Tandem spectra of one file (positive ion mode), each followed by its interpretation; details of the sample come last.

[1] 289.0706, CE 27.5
65.0394	6	C5H5+
107.0495	11	C7H7O+
111.0445	18	C6H7O2+
123.0443	100	C7H7O2+
127.0391	14	C6H7O3+
135.0441	73	C8H7O2+
139.0390	37	C7H7O3+
149.0235	16	C8H5O3+
151.0391	16	C8H7O3+
153.0174	6
163.0391	32	C9H7O3+
197.0603	5	C13H9O2+
215.0701	15	C13H11O3+
243.0657	23	C14H11O4+
259.0604	7	C14H11O5+
261.0758	5	C14H13O5+
271.0602	14	C15H11O5+
289.0711	13	precursor
-> Likely formula C15H12O6 ([M+H]+, ion C15H13O6+). (p = 0.96).
Possible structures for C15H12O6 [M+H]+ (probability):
- 0.09 O=C1Cc2c(O)cc(O)cc2OC1c1ccc(O)c(O)c1
- 0.05 4-(5,7-dihydroxy-2H-chromen-3-yl)benzene-1,2,3-triol, Oc1cc(O)c2c(c1)OCC(c1ccc(O)c(O)c1O)=C2
- 0.03 2-(2,6-dihydroxyphenyl)-5,7-dihydroxy-4H-chromen-3-one, O=C1Cc2c(O)cc(O)cc2OC1c1c(O)cccc1O
- 0.83 other

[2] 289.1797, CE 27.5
55.0551	80	C4H7+
67.0551	46	C5H7+
79.0549	65	C6H7+
81.0706	52	C6H9+
91.0548	82	C7H7+
97.1018	36	C7H13+
105.0703	100	C8H9+
107.0860	39	C8H11+
117.0702	76	C9H9+
119.0858	88	C9H11+
133.1012	45	C10H13+
135.0442	74	C8H7O2+
145.0649	86	C10H9O+
145.1013	42	C11H13+
147.1168	43	C11H15+
159.0807	47	C11H11O+
271.1695	95	C18H23O2+
289.1801	87	precursor
-> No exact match. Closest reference: FA 18:4;O ([M+H-H2O]+ 275.2006), shifted by +13.9793 (+O -H2). Ion formula C18H25O3+. Suggests CH2 oxidized to a carbonyl. Treat the relationship as a lead only.

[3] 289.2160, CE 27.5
55.0551	22	C4H7+
67.0551	20	C5H7+
69.0707	17	C5H9+
79.0549	23	C6H7+
81.0706	28	C6H9+
91.0548	60	C7H7+
93.0704	20	C7H9+
95.0860	22	C7H11+
105.0703	97	C8H9+
117.0701	19	C9H9+
119.0858	63	C9H11+
131.0857	25	C10H11+
133.1013	68	C10H13+
145.1012	23	C11H13+
147.1168	31	C11H15+
161.1326	16	C12H17+
173.1329	16	C13H17+
289.2161	100	precursor
-> Composition C19H29O2+; not identified further. (p = 1.00).

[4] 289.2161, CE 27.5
55.0551	22	C4H7+
67.0550	21	C5H7+
69.0706	14	C5H9+
79.0549	19	C6H7+
81.0705	22	C6H9+
91.0548	59	C7H7+
93.0704	19	C7H9+
95.0861	15	C7H11+
105.0703	100	C8H9+
107.0859	14	C8H11+
119.0858	50	C9H11+
131.0856	25	C10H11+
133.1013	58	C10H13+
145.1012	40	C11H13+
147.1169	44	C11H15+
159.1171	14	C12H15+
257.1902	29	C18H25O+
289.2160	81	precursor
-> Composition C19H29O2+; not identified further. (p = 1.00).

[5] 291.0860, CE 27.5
111.0445	4	C6H7O2+
119.0493	9	C8H7O+
123.0443	68	C7H7O2+
139.0390	100	C7H7O3+
143.0490	4	C10H7O+
147.0440	23	C9H7O2+
161.0597	9	C10H9O2+
165.0548	14	C9H9O3+
207.0654	7	C11H11O4+
-> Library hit: epicatechin; C15H14O6; [M+H]+; Oc1cc(O)c2c(c1)OC(c1ccc(O)c(O)c1)C(O)C2. Could also be 3`,4,4`,5,7-Pentahydroxyflavan (Oc1cc(O)c2c(c1)OC(c1ccc(O)c(O)c1)CC2O).

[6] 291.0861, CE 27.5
111.0443	3	C6H7O2+
119.0495	6	C8H7O+
123.0442	66	C7H7O2+
139.0390	100	C7H7O3+
147.0441	22	C9H7O2+
161.0598	8	C10H9O2+
165.0547	15	C9H9O3+
207.0653	6	C11H11O4+
291.0861	3	precursor
-> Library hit: epicatechin; C15H14O6; [M+H]+; Oc1cc(O)c2c(c1)OC(c1ccc(O)c(O)c1)C(O)C2. Alternative with the same formula: 3`,4,4`,5,7-Pentahydroxyflavan (Oc1cc(O)c2c(c1)OC(c1ccc(O)c(O)c1)CC2O). Class: Phenylpropanoids and polyketides > Flavonoids.

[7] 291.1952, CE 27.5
55.0551	10	C4H7+
67.0550	9	C5H7+
69.0707	5	C5H9+
79.0549	12	C6H7+
81.0705	10	C6H9+
83.0861	4	C6H11+
91.0548	10	C7H7+
93.0704	11	C7H9+
95.0496	4	C6H7O+
95.0860	5	C7H11+
97.1016	4	C7H13+
105.0702	10	C8H9+
107.0496	4	C7H7O+
107.0861	5	C8H11+
119.0857	7	C9H11+
133.0651	4	C9H9O+
147.0804	5	C10H11O+
291.1954	100	precursor
-> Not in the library, but it fragments like FA 18:4;O offset by -2.0157 = -H2. Likely C18H26O3, observed as [M+H]+. Reads as two fewer hydrogens (one more ring or double bond). The formula is firmer than the structure.

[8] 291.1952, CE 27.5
55.0187	22
67.0550	27	C5H7+
69.0706	21	C5H9+
79.0549	24	C6H7+
81.0705	18	C6H9+
83.0498	18	C5H7O+
91.0547	25	C7H7+
93.0704	24	C7H9+
95.0496	20	C6H7O+
95.0861	29	C7H11+
97.0653	21	C6H9O+
105.0703	17	C8H9+
107.0495	100	C7H7O+
111.0444	43	C6H7O2+
119.0857	15	C9H11+
149.0961	42	C10H13O+
273.1849	19	C18H25O2+
291.1953	85	precursor
-> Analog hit: FA 18:4 | [M+H]+ | delta +13.9793 | +O -H2. Formula C18H26O3, [M+H]+. The formula is firmer than the structure.

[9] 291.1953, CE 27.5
79.0550	8	C6H7+
81.0708	10	C6H9+
91.0548	8	C7H7+
93.0704	11	C7H9+
95.0861	13	C7H11+
105.0704	11	C8H9+
107.0497	9	C7H7O+
111.0808	23	C7H11O+
119.0856	11	C9H11+
123.0806	39	C8H11O+
145.1014	9	C11H13+
149.0960	8	C10H13O+
151.0754	100	C9H11O2+
189.1275	26	C13H17O+
197.1171	12	C11H17O3+
207.1380	63	C13H19O2+
233.1537	8	C15H21O2+
291.1955	33	precursor
-> Composition C18H27O3+; not identified further. (p = 0.99).

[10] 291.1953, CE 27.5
55.0551	37	C4H7+
67.0550	69	C5H7+
69.0707	33	C5H9+
79.0549	79	C6H7+
81.0705	74	C6H9+
91.0547	57	C7H7+
93.0704	92	C7H9+
95.0860	48	C7H11+
105.0702	47	C8H9+
107.0495	36	C7H7O+
107.0859	59	C8H11+
119.0857	29	C9H11+
121.1014	41	C9H13+
133.1012	30	C10H13+
135.1169	39	C10H15+
149.0962	29	C10H13O+
273.1850	50	C18H25O2+
291.1952	100	precursor
-> Composition C18H27O3+; not identified further. (p = 1.00).

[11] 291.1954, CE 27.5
55.0187	24	C3H3O+
55.0551	26	C4H7+
67.0550	70	C5H7+
79.0549	71	C6H7+
81.0706	67	C6H9+
91.0548	52	C7H7+
93.0704	41	C7H9+
95.0497	86	C6H7O+
105.0703	38	C8H9+
107.0496	45	C7H7O+
107.0859	31	C8H11+
109.0651	84	C7H9O+
117.0702	26	C9H9+
119.0859	23	C9H11+
131.0857	26	C10H11+
135.0805	100	C9H11O+
273.1849	38	C18H25O2+
291.1958	58	precursor
-> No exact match. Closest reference: FA 18:3;O2 ([M+H-H2O]+ 293.2111), shifted by -2.0157 (-H2). Ion formula C18H27O3+. The scaffold is a hypothesis.

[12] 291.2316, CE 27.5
55.0551	21	C4H7+
67.0550	34	C5H7+
69.0707	20	C5H9+
79.0550	58	C6H7+
81.0706	44	C6H9+
91.0548	33	C7H7+
93.0704	100	C7H9+
95.0862	32	C7H11+
105.0702	21	C8H9+
107.0498	13	C7H7O+
107.0859	58	C8H11+
109.1015	16	C8H13+
119.0861	17	C9H11+
121.1014	50	C9H13+
135.1169	55	C10H15+
147.1169	12	C11H15+
149.1324	30	C11H17+
291.2313	71	precursor
-> Composition C19H31O2+; not identified further. (p = 1.00).

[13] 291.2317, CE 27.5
55.0551	21	C4H7+
67.0551	38	C5H7+
69.0707	19	C5H9+
79.0549	77	C6H7+
81.0706	52	C6H9+
91.0548	32	C7H7+
93.0704	100	C7H9+
95.0861	31	C7H11+
105.0702	20	C8H9+
107.0860	58	C8H11+
109.1017	14	C8H13+
119.0857	16	C9H11+
121.1014	42	C9H13+
133.1011	11	C10H13+
135.1169	58	C10H15+
149.1325	40	C11H17+
163.1483	9	C12H19+
291.2317	49	precursor
-> Composition C19H31O2+; not identified further. Likely class: Fatty Acyls. (p = 1.00).

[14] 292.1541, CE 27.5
118.0655	8	C8H8N+
132.0809	4	C9H10N+
144.0809	4	C10H10N+
146.0961	3	C10H12N+
160.1123	1	C11H14N+
176.1435	16	C12H18N+
188.0704	3	C11H10NO2+
190.0863	10	C11H12NO2+
202.1590	14	C14H20N+
204.1021	5	C12H14NO2+
218.1176	3	C13H16NO2+
234.0761	6	C12H12NO4+
246.1490	15	C15H20NO2+
248.0916	5	C13H14NO4+
248.1643	7	C15H22NO2+
262.1072	3	C14H16NO4+
274.1445	2	C16H20NO3+
292.1541	100	precursor
-> Likely formula C16H21NO4 ([M+H]+, ion C16H22NO4+). (p = 0.82).

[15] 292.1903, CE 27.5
71.0499	23	C4H7O+
99.0446	6	C5H7O2+
118.0655	22	C8H8N+
123.0439	2
124.0475	2
132.0808	7	C9H10N+
133.0887	2
139.0390	3	C7H7O3+
140.0422	2
146.0964	5	C10H12N+
162.0917	6	C10H12NO+
176.1435	76	C12H18N+
202.1590	3
230.1538	9	C15H20NO+
292.1904	100	precursor
-> Composition C17H26NO3+; not identified further. (p = 0.98).

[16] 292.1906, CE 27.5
71.0499	30	C4H7O+
99.0445	7	C5H7O2+
118.0654	23	C8H8N+
132.0808	3
146.0964	5	C10H12N+
176.1434	100	C12H18N+
292.1906	93	precursor
-> Composition C17H26NO3+; not identified further. (p = 0.98).

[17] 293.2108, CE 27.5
55.0551	3	C4H7+
67.0550	4	C5H7+
69.0706	3	C5H9+
71.0863	1	C5H11+
79.0549	4	C6H7+
81.0705	4	C6H9+
91.0547	2	C7H7+
93.0704	2	C7H9+
95.0497	6	C6H7O+
95.0860	2	C7H11+
105.0704	1	C8H9+
107.0495	3	C7H7O+
108.0577	2	C7H8O+•
109.0652	2	C7H9O+
121.0650	10	C8H9O+
151.1116	3	C10H15O+
275.2000	2
293.2109	100	precursor
-> Composition C18H29O3+; not identified further. (p = 1.00).
Possible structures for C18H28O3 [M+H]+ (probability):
- 0.15 FA 18:4+1O, CCC=CCC1C(=O)C=CC1CCCCCCCC(=O)O
- 0.85 other

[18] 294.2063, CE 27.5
69.0707	4	C5H9+
70.0659	3	C4H8N+
72.0816	7	C4H10N+
81.0707	2	C6H9+
87.0447	28	C4H7O2+
95.0862	3	C7H11+
106.0656	3	C7H8N+
116.0709	4	C5H10NO2+
118.0654	9	C8H8N+
134.0965	3	C9H12N+
150.0914	5	C9H12NO+
176.1435	52	C12H18N+
178.1590	2	C12H20N+
197.0729	3
208.1697	18	C13H22NO+
236.1283	4	C13H18NO3+
262.1801	4	C16H24NO2+
294.2064	100	precursor
-> Composition C17H28NO3+; not identified further. (p = 0.98).

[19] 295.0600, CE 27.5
105.0339	28	C7H5O+
133.0285	13	C8H5O2+
151.0390	5
161.0234	100	C9H5O3+
179.0340	11	C9H7O4+
295.0602	36	precursor
-> Likely formula C17H10O5 ([M+H]+, ion C17H11O5+). (p = 0.97).
Possible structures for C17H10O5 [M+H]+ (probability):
- 0.09 bis(5-hydroxy-1-benzofuran-3-yl)methanone, O=C(c1coc2ccc(O)cc12)c1coc2ccc(O)cc12
- 0.08 O=c1cc(-c2ccc(O)cc2O)oc2c1ccc1occc12 (in silico)
- 0.07 bis(5-hydroxy-1-benzofuran-2-yl)methanone, O=C(c1cc2cc(O)ccc2o1)c1cc2cc(O)ccc2o1
- 0.03 bis(6-hydroxy-1-benzofuran-2-yl)methanone, O=C(c1cc2ccc(O)cc2o1)c1cc2ccc(O)cc2o1
- 0.73 other

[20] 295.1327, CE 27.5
55.0552	4
67.0550	5	C5H7+
69.0707	5	C5H9+
81.0706	5	C6H9+
95.0860	4
161.0238	4	C9H5O3+
165.0700	5	C13H9+
171.0438	4
197.0598	10	C13H9O2+
211.0754	53	C14H11O2+
225.0548	9	C14H9O3+
226.0623	30	C14H10O3+•
227.0698	7	C14H11O3+
239.0702	100	C15H11O3+
240.0746	4
267.1377	5	C18H19O2+
277.2166	6
295.1325	57	precursor
-> Likely formula C19H18O3 ([M+H]+, ion C19H19O3+). (p = 0.84).
Possible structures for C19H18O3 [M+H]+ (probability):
- 0.19 CC(C)=CCC1(C)C=Cc2c(ccc3c2C(=O)C(=O)C=C3)O1 (in silico)
- 0.81 other

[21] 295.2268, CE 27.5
55.0551	24	C4H7+
67.0550	73	C5H7+
69.0707	38	C5H9+
71.0863	27	C5H11+
79.0549	30	C6H7+
81.0342	33	C5H5O+
81.0706	55	C6H9+
91.0548	24	C7H7+
93.0704	62	C7H9+
95.0496	26	C6H7O+
95.0859	47	C7H11+
109.1017	31	C8H13+
151.1118	37	C10H15O+
235.0754	24
250.0993	33
265.1223	51
277.2163	100	C18H29O2+
295.2267	88	precursor
-> Composition C18H31O3+; not identified further. (p = 1.00).

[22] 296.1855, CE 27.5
55.0551	9	C4H7+
68.0503	4	C4H6N+
69.0707	3
80.0502	18	C5H6N+
87.0447	16	C4H7O2+
118.0656	3
136.0757	15	C8H10NO+
148.0757	100	C9H10NO+
166.0864	9	C9H12NO2+
234.1038	4
235.0750	4
242.1536	4	C16H20NO+
250.0990	6
260.1646	47	C16H22NO2+
265.1223	13
278.1756	7	C16H24NO3+
296.1861	66	precursor
-> Likely formula C16H25NO4 ([M+H]+, ion C16H26NO4+). (p = 0.98).

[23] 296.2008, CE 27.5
91.0548	13	C7H7+
93.0704	20	C7H9+
95.0497	6	C6H7O+
103.0546	16	C8H7+
118.0654	5	C8H8N+
121.0650	100	C8H9O+
176.1434	69	C12H18N+
250.0990	4
265.1221	7
296.2007	73	precursor
-> Composition C20H26NO+; not identified further. (p = 0.99).

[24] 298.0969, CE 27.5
61.0115	5	C2H5S+
136.0618	100	C5H6N5+ protonated adenine
-> [M+H]+ of 5'-methylthioadenosine (C11H15N5O3S); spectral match. c1(N)ncnc2c1ncn2C1OC(CSC)C(O)C1O. (Nucleosides, nucleotides, and analogues / 5-deoxyribonucleosides).

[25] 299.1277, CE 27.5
91.0548	9	C7H7+
105.0703	5	C8H9+
107.0496	12	C7H7O+
115.0546	11	C9H7+
117.0702	30	C9H9+
133.0650	10	C9H9O+
145.0649	46	C10H9O+
147.0444	4	C9H7O2+
173.0599	11	C11H9O2+
175.0754	6	C11H11O2+
179.0705	11	C10H11O3+
190.0626	15	C11H10O3+•
205.0861	100	C12H13O3+
267.1218	5
284.1046	7
299.1269	9	precursor
-> Likely formula C18H18O4 ([M+H]+, ion C18H19O4+). (p = 0.72).

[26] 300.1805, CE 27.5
55.0187	23	C3H3O+
55.0551	67	C4H7+
60.0453	100	C2H6NO+
67.0551	47	C5H7+
79.0550	49	C6H7+
81.0342	21	C5H5O+
81.0706	39	C6H9+
83.0500	25	C5H7O+
83.0864	24	C6H11+
85.0292	36	C4H5O2+
91.0548	24	C7H7+
93.0704	41	C7H9+
97.1017	39	C7H13+
107.0496	30	C7H7O+
107.0859	32	C8H11+
121.1015	21	C9H13+
125.0965	23	C8H13O+
300.1810	76	precursor
-> Composition C15H26NO5+; not identified further. (p = 1.00).

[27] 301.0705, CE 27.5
55.0187	4	C3H3O+
69.0343	4	C4H5O+
79.0549	7	C6H7+
91.0547	4
95.0497	5	C6H7O+
107.0496	9	C7H7O+
135.0440	15	C8H7O2+
137.0234	26	C7H5O3+
163.0390	25	C9H7O3+
165.0548	19	C9H9O3+
187.0392	3
191.0339	100	C10H7O4+
213.0546	4
217.0496	4
259.0603	18	C14H11O5+
301.0702	9	precursor
-> Composition C16H13O6+; not identified further. (p = 1.00).

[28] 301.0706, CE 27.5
67.0551	7	C5H7+
79.0549	13	C6H7+
81.0706	7
91.0548	6	C7H7+
93.0704	8
95.0497	7	C6H7O+
95.0861	5
107.0495	15	C7H7O+
107.0857	5
135.0441	17	C8H7O2+
137.0235	32	C7H5O3+
145.1012	8
163.0390	34	C9H7O3+
163.1118	8
165.0547	16	C9H9O3+
191.0339	100	C10H7O4+
259.0602	20	C14H11O5+
301.0706	10	precursor
-> Composition C16H13O6+; not identified further. (p = 1.00).

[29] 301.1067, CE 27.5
67.0185	6	C4H3O+
79.0549	11	C6H7+
105.0702	6	C8H9+
107.0495	8	C7H7O+
123.0443	8	C7H7O2+
133.0648	10	C9H9O+
135.0442	12	C8H7O2+
147.0439	8	C9H7O2+
148.0524	4
161.0598	21	C10H9O2+
163.0755	5	C10H11O2+
165.0548	100	C9H9O3+
176.0469	10
191.0703	33	C11H11O3+
199.0763	4
241.0861	7	C15H13O3+
269.0811	18	C16H13O4+
301.1070	39	precursor
-> Likely formula C17H16O5 ([M+H]+, ion C17H17O5+). (p = 0.84).

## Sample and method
Species named by the depositors: Artocarpus heterophyllus
Instrument: Q Exactive
Study: Reference metabolome of Artocarpus heterophyllus, several tissues, redundant spectra removed
